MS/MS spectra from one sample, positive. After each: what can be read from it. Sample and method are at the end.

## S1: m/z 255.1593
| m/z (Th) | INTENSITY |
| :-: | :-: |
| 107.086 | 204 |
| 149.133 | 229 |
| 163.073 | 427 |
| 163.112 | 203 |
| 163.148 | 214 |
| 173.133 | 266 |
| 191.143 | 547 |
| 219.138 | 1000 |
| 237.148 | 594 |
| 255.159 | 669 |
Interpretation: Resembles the [M+H]+ spectrum of 5,8-Dihydroxy-3,5,8-trimethyl-4a,5,6,7,7a,8,9,9a-octahydroazuleno[6,5-b]furan-2(4H)-one (CC1=C2CC3C(CCC3(C)O)C(C)(O)CC2OC1=O, m/z 267.1591); the precursor differs by -C. 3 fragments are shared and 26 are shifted. Likely C14H22O4, observed as [M+H]+. The link is tentative. Elutes at 206 s.
Peak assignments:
m/z 255.159 C14H23O4+ (precursor)
m/z 237.148 C14H21O3+ (loss of H2O)
m/z 219.138 C14H19O2+ (loss of 2 H2O)
m/z 191.143 C13H19O+ (loss of CH2O2 + H2O)
m/z 173.133 C13H17+ (loss of CH6O4)
m/z 163.148 C12H19+ (loss of C2H4O4)
m/z 163.112 C11H15O+ (loss of C3H8O3)
m/z 149.133 C11H17+ (loss of C3H6O4)
m/z 107.086 C8H11+ (loss of C6H12O4)

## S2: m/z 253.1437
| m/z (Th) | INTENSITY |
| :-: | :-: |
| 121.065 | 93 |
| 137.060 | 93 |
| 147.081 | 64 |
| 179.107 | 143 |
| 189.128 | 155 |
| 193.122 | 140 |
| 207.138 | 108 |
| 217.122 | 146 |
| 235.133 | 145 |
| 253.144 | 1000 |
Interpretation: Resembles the [M+H]+ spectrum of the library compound (CC(C(=O)O)=C1CCC2(C)CCC(=O)C(C)C2C1=O, m/z 265.1434); the precursor differs by -C. (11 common, 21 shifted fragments) So [M+H]+ of C14H20O4. The link is tentative. Elutes at 219 s.
Peak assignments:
m/z 253.144 C14H21O4+ (precursor)
m/z 235.133 C14H19O3+ (loss of H2O)
m/z 217.122 C14H17O2+ (loss of 2 H2O)
m/z 207.138 C13H19O2+ (loss of CH2O2)
m/z 193.122 C12H17O2+ (loss of C2H4O2)
m/z 189.128 C13H17O+ (loss of CH2O2 + H2O)
m/z 179.107 C11H15O2+ (loss of C3H6O2)
m/z 147.081 C10H11O+ (loss of C4H10O3)
m/z 121.065 C8H9O+ (loss of C6H12O3)

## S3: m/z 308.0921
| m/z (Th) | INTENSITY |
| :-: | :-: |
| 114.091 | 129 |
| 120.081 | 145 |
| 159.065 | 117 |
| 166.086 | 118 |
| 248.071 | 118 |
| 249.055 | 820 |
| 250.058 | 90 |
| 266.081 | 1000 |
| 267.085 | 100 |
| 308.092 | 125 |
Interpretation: Ion C18H14NO4+, likely [M+H]+ of C18H13NO4; structure open. (p = 0.74). Elutes at 228 s.
Peak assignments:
m/z 308.092 C18H14NO4+ (precursor)
m/z 266.081 C16H12NO3+ (loss of C2H2O)
m/z 249.055 C16H9O3+ (loss of C2H5NO)
m/z 248.071 C16H10NO2+ (loss of C2H4O2)

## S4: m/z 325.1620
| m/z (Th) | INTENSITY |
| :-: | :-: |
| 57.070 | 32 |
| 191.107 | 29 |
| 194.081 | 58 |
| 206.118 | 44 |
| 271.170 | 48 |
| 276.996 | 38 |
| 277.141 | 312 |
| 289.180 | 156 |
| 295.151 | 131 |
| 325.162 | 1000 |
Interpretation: Ion C15H26NaO6+, likely [M+Na]+ of C15H26O6; structure open. (p = 0.94). Elutes at 239 s.
Peak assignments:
m/z 325.162 C15H26NaO6+ (precursor)
m/z 295.151 C14H24NaO5+ (loss of CH2O)
m/z 277.141 C14H22NaO4+ (loss of CH4O2)
m/z 191.107 C12H15O2+ (loss of C3H11NaO4)
m/z 57.070 C4H9+

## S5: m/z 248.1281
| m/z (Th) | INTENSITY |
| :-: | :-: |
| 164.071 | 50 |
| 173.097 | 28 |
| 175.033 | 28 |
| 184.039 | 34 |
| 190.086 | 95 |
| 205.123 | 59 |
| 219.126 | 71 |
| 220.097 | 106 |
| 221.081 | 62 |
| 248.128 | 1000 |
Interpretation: Composition C14H18NO3+; not identified further. (p = 0.99). Elutes at 240 s.
Peak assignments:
m/z 248.128 C14H18NO3+ (precursor)
m/z 220.097 C12H14NO3+ (loss of C2H4)
m/z 219.126 C13H17NO2+•
m/z 205.123 C13H17O2+ (loss of HNCO)
m/z 190.086 C11H12NO2+ (loss of C3H6O)
m/z 173.097 C12H13O+ (loss of C2H5NO2)
m/z 164.071 C9H10NO2+ (loss of C5H8O)

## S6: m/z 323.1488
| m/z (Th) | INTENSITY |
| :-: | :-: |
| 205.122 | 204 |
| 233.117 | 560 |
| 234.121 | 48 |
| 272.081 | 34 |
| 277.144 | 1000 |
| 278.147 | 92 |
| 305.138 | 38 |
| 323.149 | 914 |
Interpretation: Ion formula probably C17H23O6+. (p = 0.87). Elutes at 242 s.
Possible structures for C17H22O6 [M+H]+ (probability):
COc1ccc(C2(C(=O)O)CCC3(CC2)OCCO3)cc1OC (20%)
none of these (80%)
Peak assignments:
m/z 323.149 C17H23O6+ (precursor)
m/z 277.144 C16H21O4+ (loss of CH2O2)
m/z 233.117 C14H17O3+ (loss of C3H6O3)
m/z 205.122 C13H17O2+ (loss of C4H6O4)

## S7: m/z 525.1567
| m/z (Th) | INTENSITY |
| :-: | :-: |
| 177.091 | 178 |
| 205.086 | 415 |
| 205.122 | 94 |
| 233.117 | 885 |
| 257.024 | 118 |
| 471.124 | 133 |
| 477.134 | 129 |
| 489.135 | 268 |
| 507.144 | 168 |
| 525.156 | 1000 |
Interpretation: Formula C23H22FN8O4P ([M+H]+), rings plus double bonds: 17. No structure assigned. Elutes at 243 s.
Peak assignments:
m/z 525.156 C23H23FN8O4P+ (precursor)
m/z 507.144 C23H21FN8O3P+ (loss of H2O)

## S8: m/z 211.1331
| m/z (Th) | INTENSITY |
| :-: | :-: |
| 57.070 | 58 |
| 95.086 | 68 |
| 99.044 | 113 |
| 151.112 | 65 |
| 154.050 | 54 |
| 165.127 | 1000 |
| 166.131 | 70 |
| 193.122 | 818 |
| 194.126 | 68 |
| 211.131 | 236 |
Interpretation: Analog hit: Phloroglucinol | Oc1cc(O)cc(O)c1 | [M+H]+ | delta +84.0939 | +C6H12. 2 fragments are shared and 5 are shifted. Formula C12H18O3, [M+H]+. The link is tentative. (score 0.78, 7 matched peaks). Elutes at 248 s.
Peak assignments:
m/z 211.131 C12H19O3+ (precursor)
m/z 193.122 C12H17O2+ (loss of H2O)
m/z 165.127 C11H17O+ (loss of CH2O2)
m/z 151.112 C10H15O+ (loss of C2H4O2)
m/z 99.044 C5H7O2+ (loss of C7H12O)

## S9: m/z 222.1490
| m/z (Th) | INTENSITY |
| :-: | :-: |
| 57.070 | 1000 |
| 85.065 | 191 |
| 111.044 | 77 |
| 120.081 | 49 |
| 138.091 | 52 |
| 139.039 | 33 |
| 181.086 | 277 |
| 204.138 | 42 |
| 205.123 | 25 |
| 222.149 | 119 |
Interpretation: Composition C13H20NO2+; not identified further. (p = 0.99). Elutes at 249 s.
Peak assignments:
m/z 222.149 C13H20NO2+ (precursor)
m/z 204.138 C13H18NO+ (loss of H2O)
m/z 111.044 C6H7O2+ (loss of C7H13N)
m/z 85.065 C5H9O+ (loss of C8H11NO)
m/z 57.070 C4H9+ (loss of C9H11NO2)

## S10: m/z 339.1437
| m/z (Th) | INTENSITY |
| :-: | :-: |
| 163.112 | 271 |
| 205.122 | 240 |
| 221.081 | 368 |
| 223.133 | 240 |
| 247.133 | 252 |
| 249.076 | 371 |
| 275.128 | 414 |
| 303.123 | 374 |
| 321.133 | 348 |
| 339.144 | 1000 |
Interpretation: Ion C17H23O7+, likely [M+H]+ of C17H22O7; structure open. (p = 0.94). Elutes at 255 s.
Peak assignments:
m/z 339.144 C17H23O7+ (precursor)
m/z 321.133 C17H21O6+ (loss of H2O)
m/z 303.123 C17H19O5+ (loss of 2 H2O)
m/z 275.128 C16H19O4+ (loss of CH2O2 + H2O)
m/z 249.076 C13H13O5+ (loss of C4H10O2)
m/z 247.133 C15H19O3+ (loss of C2H4O4)
m/z 223.133 C13H19O3+ (loss of C4H4O4)
m/z 221.081 C12H13O4+ (loss of C5H10O3)
m/z 205.122 C13H17O2+ (loss of C4H6O5)
m/z 163.112 C11H15O+ (loss of C6H8O6)

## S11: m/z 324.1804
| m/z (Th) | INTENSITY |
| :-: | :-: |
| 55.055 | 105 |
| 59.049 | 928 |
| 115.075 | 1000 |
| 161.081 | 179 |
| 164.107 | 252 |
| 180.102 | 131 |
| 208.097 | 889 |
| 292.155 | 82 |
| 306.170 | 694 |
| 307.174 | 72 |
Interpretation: Composition C17H26NO5+; not identified further. (p = 1.00). Elutes at 257 s.
Peak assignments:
m/z 306.170 C17H24NO4+ (loss of H2O)
m/z 292.155 C16H22NO4+ (loss of CH4O)
m/z 208.097 C11H14NO3+ (loss of C6H12O2)
m/z 180.102 C10H14NO2+ (loss of C7H12O3)
m/z 164.107 C10H14NO+ (loss of C7H12O4)
m/z 161.081 C7H13O4+ (loss of C10H13NO)
m/z 115.075 C6H11O2+
m/z 59.049 C3H7O+
m/z 55.055 C4H7+

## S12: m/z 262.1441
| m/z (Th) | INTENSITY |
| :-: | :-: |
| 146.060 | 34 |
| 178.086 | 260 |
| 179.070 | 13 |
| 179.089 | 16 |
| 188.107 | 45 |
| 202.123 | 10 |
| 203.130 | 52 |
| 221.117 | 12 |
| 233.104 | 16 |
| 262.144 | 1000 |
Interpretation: Ion formula probably C15H20NO3+. (p = 0.78). Elutes at 269 s.
Peak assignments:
m/z 262.144 C15H20NO3+ (precursor)
m/z 221.117 C13H17O3+ (loss of C2H3N)
m/z 203.130 C13H17NO+•
m/z 188.107 C12H14NO+ (loss of C3H6O2)
m/z 179.070 C10H11O3+ (loss of C5H9N)
m/z 178.086 C10H12NO2+ (loss of C5H8O)
m/z 146.060 C9H8NO+ (loss of C6H12O2)

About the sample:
Source: Alternaria
Instrument: Q Exactive
Preparation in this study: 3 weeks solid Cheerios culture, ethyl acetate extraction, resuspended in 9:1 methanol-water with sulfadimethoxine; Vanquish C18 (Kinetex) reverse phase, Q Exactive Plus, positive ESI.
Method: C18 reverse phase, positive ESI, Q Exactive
Material: fungal culture extract
Extract: ethyl acetate
Time: 3 weeks
Dataset: Chemical and Genetic Fungal Diversity
